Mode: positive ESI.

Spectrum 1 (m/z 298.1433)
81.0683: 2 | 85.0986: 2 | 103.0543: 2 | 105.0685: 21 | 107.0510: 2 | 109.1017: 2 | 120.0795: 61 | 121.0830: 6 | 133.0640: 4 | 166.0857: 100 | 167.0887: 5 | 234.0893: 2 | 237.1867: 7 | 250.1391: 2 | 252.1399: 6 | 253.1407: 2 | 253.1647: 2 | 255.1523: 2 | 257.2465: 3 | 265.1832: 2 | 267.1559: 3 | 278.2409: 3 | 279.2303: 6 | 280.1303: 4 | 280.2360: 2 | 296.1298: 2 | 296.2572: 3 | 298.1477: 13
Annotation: Ion C18H20NO3+, likely [M+H]+ of C18H19NO3; structure open. Likely class: Carboxylic acids and derivatives. Estimated probability 0.95. tR 197 s.
Peak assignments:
  105.0685 C8H9+ (C10H11NO3 lost)
  120.0795 C8H10N+ (C10H10O3 lost)
  166.0857 C9H12NO2+ (C9H8O lost)

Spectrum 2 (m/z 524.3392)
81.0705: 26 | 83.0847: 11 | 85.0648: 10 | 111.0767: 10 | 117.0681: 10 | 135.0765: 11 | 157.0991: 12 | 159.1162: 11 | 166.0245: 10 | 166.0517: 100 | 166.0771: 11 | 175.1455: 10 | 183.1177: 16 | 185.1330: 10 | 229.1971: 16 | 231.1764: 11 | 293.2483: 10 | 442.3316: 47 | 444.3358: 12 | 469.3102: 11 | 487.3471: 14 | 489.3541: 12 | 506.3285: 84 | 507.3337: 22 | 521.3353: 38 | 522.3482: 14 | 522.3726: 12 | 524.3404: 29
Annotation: Composition C29H50NO5S+; not identified further. Estimated probability 0.95. tR 237 s.
Peak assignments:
  83.0847 C6H11+
  85.0648 C5H9O+
  159.1162 C12H15+
  166.0245 C8H6O4+•
  166.0517 C5H12NO3S+
  166.0771 C13H10+•
  229.1971 C14H29S+
  231.1764 C13H27OS+
  442.3316 C25H48NO3S+ (C4H2O2 lost)
  506.3285 C29H48NO4S+ (H2O lost)
  524.3404 C29H50NO5S+ (precursor)

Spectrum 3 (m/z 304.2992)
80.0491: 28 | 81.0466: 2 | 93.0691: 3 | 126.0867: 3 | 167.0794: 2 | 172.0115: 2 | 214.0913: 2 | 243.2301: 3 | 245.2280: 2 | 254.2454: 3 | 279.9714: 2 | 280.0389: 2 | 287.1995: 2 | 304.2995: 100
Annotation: Composition C21H38N+; not identified further. Likely class: Pyridines and derivatives. Estimated probability 0.99. tR 343 s.
Peak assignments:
  80.0491 C5H6N+
  93.0691 C7H9+
  304.2995 C21H38N+ (precursor)

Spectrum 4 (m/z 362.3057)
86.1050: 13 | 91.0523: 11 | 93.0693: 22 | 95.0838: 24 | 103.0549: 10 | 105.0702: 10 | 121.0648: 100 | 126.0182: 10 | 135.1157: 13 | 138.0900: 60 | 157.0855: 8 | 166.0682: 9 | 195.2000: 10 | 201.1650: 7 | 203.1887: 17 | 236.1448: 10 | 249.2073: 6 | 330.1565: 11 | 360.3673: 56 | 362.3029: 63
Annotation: Composition C23H40NO2+; not identified further. Estimated probability 0.92. tR 372 s.
Peak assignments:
  93.0693 C7H9+
  105.0702 C8H9+
  121.0648 C8H9O+
  135.1157 C10H15+
  138.0900 C8H12NO+
  362.3029 C23H40NO2+ (precursor)

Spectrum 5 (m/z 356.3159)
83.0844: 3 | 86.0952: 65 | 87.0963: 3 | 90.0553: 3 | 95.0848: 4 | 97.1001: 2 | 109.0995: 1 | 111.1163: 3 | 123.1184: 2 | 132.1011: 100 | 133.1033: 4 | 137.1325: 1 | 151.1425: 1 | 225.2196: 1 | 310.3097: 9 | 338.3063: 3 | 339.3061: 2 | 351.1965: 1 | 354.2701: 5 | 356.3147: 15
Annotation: [M+H]+ of C21H41NO3; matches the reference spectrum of CCCCCCCCCCCCCCC(=O)NC(CC(C)C)C(=O)O. Chain isomers are possible. tR 383 s.
Peak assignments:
  83.0844 C6H11+
  86.0952 C5H12N+
  95.0848 C7H11+
  97.1001 C7H13+
  109.0995 C8H13+
  111.1163 C8H15+
  132.1011 C6H14NO2+
  356.3147 C21H42NO3+ (precursor)

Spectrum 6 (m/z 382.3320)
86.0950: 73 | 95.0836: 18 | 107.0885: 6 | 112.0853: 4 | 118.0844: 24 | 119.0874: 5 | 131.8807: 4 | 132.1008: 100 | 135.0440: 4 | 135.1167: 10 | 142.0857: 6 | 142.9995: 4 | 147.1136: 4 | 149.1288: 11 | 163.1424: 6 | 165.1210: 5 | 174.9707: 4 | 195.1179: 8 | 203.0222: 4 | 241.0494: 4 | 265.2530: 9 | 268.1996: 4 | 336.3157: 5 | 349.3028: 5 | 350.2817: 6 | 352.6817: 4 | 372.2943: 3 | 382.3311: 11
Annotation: Ion C23H44NO3+, likely [M+H]+ of C23H43NO3; structure open. Estimated probability 0.92. tR 403 s.
Peak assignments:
  86.0950 C5H12N+
  132.1008 C6H14NO2+
  135.0440 C8H7O2+
  135.1167 C10H15+
  142.0857 C7H12NO2+
  382.3311 C23H44NO3+ (precursor)

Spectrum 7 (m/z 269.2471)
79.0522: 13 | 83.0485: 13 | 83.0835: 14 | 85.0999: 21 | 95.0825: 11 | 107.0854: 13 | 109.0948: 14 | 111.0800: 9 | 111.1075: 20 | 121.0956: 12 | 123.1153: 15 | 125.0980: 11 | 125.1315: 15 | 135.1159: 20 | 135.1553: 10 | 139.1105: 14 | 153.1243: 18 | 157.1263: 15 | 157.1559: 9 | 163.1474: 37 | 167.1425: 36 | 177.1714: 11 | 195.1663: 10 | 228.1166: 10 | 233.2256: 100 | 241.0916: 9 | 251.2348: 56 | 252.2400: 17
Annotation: Composition C17H33O2+; not identified further. Estimated probability 0.99. tR 405 s.
Peak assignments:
  83.0485 C5H7O+ (C12H26O lost)
  85.0999 C6H13+ (C11H20O2 lost)
  107.0854 C8H11+ (C9H22O2 lost)
  111.0800 C7H11O+ (C10H22O lost)
  123.1153 C9H15+ (C8H18O2 lost)
  125.1315 C9H17+ (C8H16O2 lost)
  135.1159 C10H15+ (C7H18O2 lost)
  139.1105 C9H15O+ (C8H18O lost)
  167.1425 C11H19O+ (C6H14O lost)
  233.2256 C17H29+ (2 H2O lost)
  251.2348 C17H31O+ (H2O lost)

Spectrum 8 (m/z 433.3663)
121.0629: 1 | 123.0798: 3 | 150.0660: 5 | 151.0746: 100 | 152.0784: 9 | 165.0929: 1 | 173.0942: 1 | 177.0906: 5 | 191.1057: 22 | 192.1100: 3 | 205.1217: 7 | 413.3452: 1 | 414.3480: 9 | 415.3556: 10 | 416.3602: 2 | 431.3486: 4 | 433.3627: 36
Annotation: Composition C28H49O3+; not identified further. Likely class: Prenol lipids. Estimated probability 1.00. tR 438 s.
Peak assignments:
  151.0746 C9H11O2+
  177.0906 C11H13O2+
  191.1057 C12H15O2+
  205.1217 C13H17O2+
  415.3556 C28H47O2+ (H2O lost)
  433.3627 C28H49O3+ (precursor)

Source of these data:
Source: Homo sapiens
MS platform: maXis
Extract: methanol-water (1:1)
Material: feces
Clinical group: healthy
Method: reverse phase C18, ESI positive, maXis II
Title: twin study
